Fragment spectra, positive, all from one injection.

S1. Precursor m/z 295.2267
295.226 999 C18H31O3+ precursor
277.216 413 C18H29O2+ (H2O lost)
165.018 521
121.101 333 C9H13+ (C9H18O3 lost)
109.102 574 C8H13+ (C10H18O3 lost)
107.086 364 C8H11+ (C10H20O3 lost)
95.086 601 C7H11+
89.060 479
83.086 390 C6H11+
81.070 391 C6H9+
Assignment: Ion formula C18H31O3+; adduct and structure open. It comes off at 600 s.

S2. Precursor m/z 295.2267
295.226 579 C18H31O3+ precursor
277.216 999 C18H29O2+ (H2O lost)
149.133 513 C11H17+ (C7H14O3 lost)
137.096 566 C9H13O+ (C9H18O2 lost)
121.101 577 C9H13+ (C9H18O3 lost)
111.081 722 C7H11O+ (C11H20O2 lost)
109.102 929 C8H13+ (C10H18O3 lost)
107.086 490 C8H11+ (C10H20O3 lost)
95.086 656 C7H11+
81.070 463 C6H9+
Assignment: Ion formula C18H31O3+; adduct and structure open. It comes off at 595 s.

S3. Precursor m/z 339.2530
321.242 156 C20H33O3+ (H2O lost)
303.233 176 C20H31O2+ (2 H2O lost)
165.091 999 C10H13O2+ (C10H22O2 lost)
137.096 352 C9H13O+
123.081 152 C8H11O+
121.102 133 C9H13+
115.039 858 C5H7O3+
109.102 348 C8H13+
95.086 186 C7H11+
87.045 132 C4H7O2+
Assignment: Likely formula C20H34O4 ([M+H]+, ion C20H35O4+). It comes off at 614 s.

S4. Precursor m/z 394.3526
394.347 286
377.326 547 C21H45O5+ (NH3 lost)
195.123 861 C8H19O5+ (C13H29N lost)
177.112 140
151.097 83 C6H15O4+
133.086 545
107.071 68 C4H11O3+
89.060 999
85.102 430 C6H13+
85.065 198 C5H9O+
Assignment: Likely formula C21H44O5 ([M+NH4]+, ion C21H48NO5+). It comes off at 650 s.
Possible structures for C21H44O5 [M+NH4]+ (probability): 39% 2-[2-[2-(2-tridecoxyethoxy)ethoxy]ethoxy]ethanol, CCCCCCCCCCCCCOCCOCCOCCOCCO | 11% 2-[2-[2-[2-(11-methyldodecoxy)ethoxy]ethoxy]ethoxy]ethanol, CC(C)CCCCCCCCCCOCCOCCOCCOCCO | 3% CCCCCCCCCC(C)CCOCCOCCOCCOCCO (in silico) | 47% other

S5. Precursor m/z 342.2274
307.227 234
289.216 164
195.138 999 C12H19O2+ (C6H13NO3 lost)
151.148 155 C11H19+ (C7H13NO5 lost)
149.133 215 C11H17+ (C7H15NO5 lost)
139.075 387 C8H11O2+
121.101 153 C9H13+
109.102 290 C8H13+
95.086 229 C7H11+
81.070 125 C6H9+
Assignment: Ion formula C18H32NO5+; adduct and structure open. It comes off at 589 s.

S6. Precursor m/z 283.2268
265.216 999 C17H29O2+ (H2O lost)
247.206 158 C17H27O+ (2 H2O lost)
229.195 167 C17H25+ (3 H2O lost)
219.211 274 C16H27+ (CH2O2 + H2O lost)
135.117 347 C10H15+ (C7H16O3 lost)
123.117 239 C9H15+ (C8H16O3 lost)
121.101 199 C9H13+ (C8H18O3 lost)
109.102 317 C8H13+ (C9H18O3 lost)
107.086 150 C8H11+ (C9H20O3 lost)
95.086 342 C7H11+ (C10H20O3 lost)
Assignment: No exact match. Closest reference: FA 18:2;O ([M+H]+ 297.2424), shifted by -14.0157 (-CH2). 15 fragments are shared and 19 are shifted. That gives C17H30O3 ([M+H]+). Probably one CH2 fewer (demethylated form or lower homolog); the site is not known. The formula is firmer than the structure. It comes off at 604 s.

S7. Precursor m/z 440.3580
423.331 174 C22H47O7+ (NH3 lost)
283.175 111 C12H27O7+ (C10H23N lost)
273.242 35
229.216 85 C14H29O2+
177.112 128 C8H17O4+
133.086 482 C6H13O3+
117.091 33
89.060 999 C4H9O2+
85.102 226 C6H13+
83.086 29
Assignment: Likely formula C22H46O7 ([M+NH4]+, ion C22H50NO7+). It comes off at 619 s.
Possible structures for C22H46O7 [M+NH4]+ (probability): 45% CCCCCCCCCCOCCOCCOCCOCCOCCOCCO | 6% CC(C)CCCCCCCOCCOCCOCCOCCOCCOCCO | 49% other

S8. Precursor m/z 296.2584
296.258 302 C18H34NO2+ precursor
279.232 999 C18H31O2+ (NH3 lost)
278.220 194
123.117 257 C9H15+ (C9H19NO2 lost)
111.081 245 C7H11O+ (C11H23NO lost)
109.102 399 C8H13+ (C10H21NO2 lost)
107.086 191 C8H11+ (C10H23NO2 lost)
95.086 762 C7H11+
83.086 176 C6H11+
81.070 675 C6H9+
Assignment: Ion formula C18H34NO2+; adduct and structure open. It comes off at 610 s.

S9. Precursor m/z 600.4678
583.442 54 C30H63O10+ (NH3 lost)
257.247 61 C16H33O2+
177.112 147 C8H17O4+
133.086 517 C6H13O3+
117.091 70 C6H13O2+
105.070 61 C8H9+
97.102 36
89.060 999 C4H9O2+
87.045 62 C4H7O2+
85.102 157 C6H13+
Assignment: Likely formula C30H62O10 ([M+NH4]+, ion C30H66NO10+). It comes off at 649 s.
Possible structures for C30H62O10 [M+NH4]+ (probability): 51% CCCCCCCCCCOCC(C)OCC(C)OCCOCCOCCOCCOCCOCCOCCO | 3% Polidocanol, CCCCCCCCCCCCOCCOCCOCCOCCOCCOCCOCCOCCOCCO | 46% other

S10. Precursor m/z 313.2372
295.227 973 C18H31O3+ (H2O lost)
277.216 999 C18H29O2+ (2 H2O lost)
135.117 236 C10H15+ (C8H18O4 lost)
121.101 389 C9H13+ (C9H20O4 lost)
109.102 474 C8H13+
107.086 288 C8H11+
95.086 589 C7H11+
95.050 257 C6H7O+
93.070 255 C7H9+
81.070 348 C6H9+
Assignment: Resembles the [M+H-H2O]+ spectrum of FA 18:2;O3 (m/z 311.2217); the precursor differs by +H2. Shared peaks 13, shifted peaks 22. That gives C18H33O4+. Probably two more hydrogens (a reduced form); the site is not known. The link is tentative. It comes off at 593 s.

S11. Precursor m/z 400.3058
383.279 434 C22H39O5+ (NH3 lost)
365.269 606 C22H37O4+ (H2O + NH3 lost)
347.258 999 C22H35O3+ (2 H2O + NH3 lost)
329.247 482 C22H33O2+ (H9NO3 lost)
319.263 540 C21H35O2+ (CH7NO3 lost)
277.253 328 C19H33O+ (C3H9NO4 lost)
155.107 323 C9H15O2+
137.096 505 C9H13O+
109.102 886 C8H13+
95.086 305 C7H11+
Assignment: Ion formula C22H42NO5+; adduct and structure open. It comes off at 607 s.

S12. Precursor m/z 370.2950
335.258 306 C21H35O3+ (H2O + NH3 lost)
325.329 110
307.227 223 C19H31O3+ (C2H9NO lost)
289.217 85 C19H29O2+ (C2H11NO2 lost)
227.128 163 C12H19O4+ (C9H21N lost)
165.127 999 C11H17O+
165.091 103 C10H13O2+
121.065 152 C8H9O+
99.081 90 C6H11O+
89.060 59
Assignment: Ion formula C21H40NO4+; adduct and structure open. It comes off at 647 s.

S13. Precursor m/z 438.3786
421.352 450 C23H49O6+ (NH3 lost)
239.149 555 C10H23O6+ (C13H29N lost)
195.123 45 C8H19O5+
177.112 143
151.096 68 C6H15O4+
149.023 39
133.086 744
111.117 38
89.060 999
85.102 350 C6H13+
Assignment: Likely formula C23H48O6 ([M+NH4]+, ion C23H52NO6+). Likely class: Organooxygen compounds. It comes off at 650 s.
Possible structures for C23H48O6 [M+NH4]+ (probability): 30% 2-[2-[2-[2-(2-tridecoxyethoxy)ethoxy]ethoxy]ethoxy]ethanol, CCCCCCCCCCCCCOCCOCCOCCOCCOCCO | 70% other

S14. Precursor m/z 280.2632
280.263 597 C18H34NO+ precursor
263.237 914 C18H31O+ (NH3 lost)
245.226 787 C18H29+ (H2O + NH3 lost)
133.101 346 C10H13+ (C8H21NO lost)
123.117 335 C9H15+ (C9H19NO lost)
109.101 702 C8H13+ (C10H21NO lost)
97.102 380 C7H13+ (C11H21NO lost)
95.086 999 C7H11+ (C11H23NO lost)
83.086 476 C6H11+ (C12H23NO lost)
81.070 883 C6H9+ (C12H25NO lost)
Assignment: Ion formula C18H34NO+; adduct and structure open. Likely class: Fatty Acyls. It comes off at 654 s.

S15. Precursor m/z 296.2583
279.232 999 C18H31O2+ (NH3 lost)
261.221 432 C18H29O+ (H2O + NH3 lost)
233.226 518 C17H29+ (CH5NO2 lost)
169.122 754 C10H17O2+ (C8H17N lost)
135.117 711 C10H15+ (C8H19NO2 lost)
127.112 731 C8H15O+ (C10H19NO lost)
121.101 671 C9H13+ (C9H21NO2 lost)
109.102 677 C8H13+ (C10H21NO2 lost)
95.086 861 C7H11+
81.071 891 C6H9+
Assignment: Ion formula C18H34NO2+; adduct and structure open. It comes off at 622 s.

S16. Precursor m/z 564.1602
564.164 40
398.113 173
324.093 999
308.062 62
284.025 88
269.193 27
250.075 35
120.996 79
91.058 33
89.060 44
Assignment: Unknown. It comes off at 616 s.

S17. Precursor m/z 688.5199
503.306 111 C22H47O12+ (C12H27N lost)
221.139 26 C10H21O5+
177.112 196 C8H17O4+
133.086 677 C6H13O3+
131.070 44 C6H11O3+
117.091 25 C6H13O2+
103.039 135
89.060 999 C4H9O2+
87.045 128 C4H7O2+
85.102 56 C6H13+
Assignment: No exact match. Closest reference: Polidocanol, CCCCCCCCCCCCOCCOCCOCCOCCOCCOCCOCCOCCOCCO ([M+NH4]+ 600.4681), shifted by +88.0524 (+C4H8O2). (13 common, 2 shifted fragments) Formula C34H70O12, [M+NH4]+. The formula is firmer than the structure. It comes off at 632 s.

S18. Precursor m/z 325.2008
307.227 156
195.138 999 C12H19O2+ (C6H10O3 lost)
151.148 215 C11H19+ (C7H10O5 lost)
149.132 243 C11H17+ (C7H12O5 lost)
139.075 217 C8H11O2+ (C10H18O3 lost)
121.101 201 C9H13+
109.102 476 C8H13+
107.086 181 C8H11+
95.086 329 C7H11+
81.070 189 C6H9+
Assignment: Ion formula C18H29O5+; adduct and structure open. It comes off at 589 s.

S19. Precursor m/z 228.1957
193.159 270 C13H21O+ (H2O + NH3 lost)
175.148 693 C13H19+ (2 H2O + NH3 lost)
133.101 226 C10H13+ (C3H13NO2 lost)
119.086 188 C9H11+ (C4H15NO2 lost)
109.101 633 C8H13+ (C5H13NO2 lost)
97.102 265 C7H13+ (C6H13NO2 lost)
95.086 999 C7H11+ (C6H15NO2 lost)
93.070 126 C7H9+ (C6H17NO2 lost)
83.086 348 C6H11+ (C7H15NO2 lost)
81.070 422 C6H9+ (C7H17NO2 lost)
Assignment: Ion formula C13H26NO2+; adduct and structure open. Likely class: Fatty Acyls. It comes off at 615 s.

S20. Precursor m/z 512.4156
327.201 474 C14H31O8+ (C12H27N lost)
283.175 41 C12H27O7+
239.149 44 C10H23O6+
221.138 33
177.112 175 C8H17O4+
133.086 785 C6H13O3+
89.060 999 C4H9O2+
87.045 29
85.102 21
Assignment: Likely formula C26H54O8 ([M+NH4]+, ion C26H58NO8+). Likely class: Organooxygen compounds. It comes off at 635 s.
Possible structures for C26H54O8 [M+NH4]+ (probability): 30% Dodecylheptaglycol, CCCCCCCCCCCCOCCOCCOCCOCCOCCOCCOCCO | 5% CCCCCCCCCCC(C)OCCOCCOCCOCCOCCOCCOCCO (in silico) | 65% other

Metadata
Source given for the study: environmental samples
Instrument: Q Exactive
Study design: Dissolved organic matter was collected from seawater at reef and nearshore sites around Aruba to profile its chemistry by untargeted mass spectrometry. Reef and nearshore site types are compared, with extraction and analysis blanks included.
Material: seawater dissolved organic matter
Extract: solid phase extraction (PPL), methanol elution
Setting: reef
Method: C18 reverse phase, Q Exactive
Depth (m): 10
Project: DOM samples from Aruba 2019
